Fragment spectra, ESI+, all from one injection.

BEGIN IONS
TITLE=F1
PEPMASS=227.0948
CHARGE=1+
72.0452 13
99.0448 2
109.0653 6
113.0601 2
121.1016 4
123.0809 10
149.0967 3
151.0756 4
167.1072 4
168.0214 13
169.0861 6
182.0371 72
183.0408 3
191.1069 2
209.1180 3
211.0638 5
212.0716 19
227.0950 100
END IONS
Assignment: C11H16ClN2O+; most likely C11H15ClN2O as [M+H]+. No structure assigned. Estimated probability 0.97. Retention 678 s.
Fragment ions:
  72.0452 = C3H6NO+ loss of C8H10ClN
  109.0653 = C7H9O+ loss of C4H7ClN2
  121.1016 = C9H13+ loss of C2H3ClN2O
  123.0809 = C8H11O+ loss of C3H5ClN2
  149.0967 = C10H13O+ loss of CH3ClN2
  168.0214 = C8H7ClNO+ loss of C3H9N
  182.0371 = C9H9ClNO+ loss of C2H7N
  211.0638 = C10H12ClN2O+ loss of CH4
  227.0950 = C11H16ClN2O+ precursor

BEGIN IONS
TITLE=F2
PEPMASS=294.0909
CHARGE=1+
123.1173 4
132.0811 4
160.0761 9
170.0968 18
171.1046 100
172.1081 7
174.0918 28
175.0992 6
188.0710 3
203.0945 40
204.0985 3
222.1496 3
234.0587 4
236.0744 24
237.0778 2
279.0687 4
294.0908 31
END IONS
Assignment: C13H16N3O3S+; most likely C13H15N3O3S as [M+H]+. No structure assigned. Likely class: Naphthalenes. Estimated probability 0.98. Retention 678 s.
Chance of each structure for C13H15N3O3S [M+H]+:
  CN(C)c1cccc2c(S(=O)(=O)NNC=O)cccc12 (in silico): 0.13
  none of these: 0.87
Fragment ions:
  160.0761 = C10H10NO+ loss of C3H6N2O2S
  170.0968 = C12H12N+ loss of CH4N2O3S
  174.0918 = C11H12NO+ loss of C2H4N2O2S
  234.0587 = C12H12NO2S+ loss of CH4N2O
  236.0744 = C12H14NO2S+ loss of CH2N2O
  294.0908 = C13H16N3O3S+ precursor

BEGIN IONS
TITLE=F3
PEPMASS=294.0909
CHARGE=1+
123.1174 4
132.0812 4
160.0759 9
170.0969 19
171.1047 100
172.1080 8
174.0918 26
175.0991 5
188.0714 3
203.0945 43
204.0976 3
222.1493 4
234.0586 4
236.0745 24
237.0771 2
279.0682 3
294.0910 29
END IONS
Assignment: C13H16N3O3S+; most likely C13H15N3O3S as [M+H]+. No structure assigned. Estimated probability 0.98. Retention 679 s.
Chance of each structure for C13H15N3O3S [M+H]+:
  CN(C)c1cccc2c(S(=O)(=O)NNC=O)cccc12 (in silico): 0.13
  none of these: 0.87
Fragment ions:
  160.0759 = C10H10NO+ loss of C3H6N2O2S
  170.0969 = C12H12N+ loss of CH4N2O3S
  174.0918 = C11H12NO+ loss of C2H4N2O2S
  234.0586 = C12H12NO2S+ loss of CH4N2O
  236.0745 = C12H14NO2S+ loss of CH2N2O
  294.0910 = C13H16N3O3S+ precursor

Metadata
Source given for the study: environmental samples
Study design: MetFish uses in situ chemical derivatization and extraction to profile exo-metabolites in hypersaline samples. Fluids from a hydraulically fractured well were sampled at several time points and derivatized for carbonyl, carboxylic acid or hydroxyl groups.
Sample: material: fracking fluid; method: hydroxyl derivatization
Project: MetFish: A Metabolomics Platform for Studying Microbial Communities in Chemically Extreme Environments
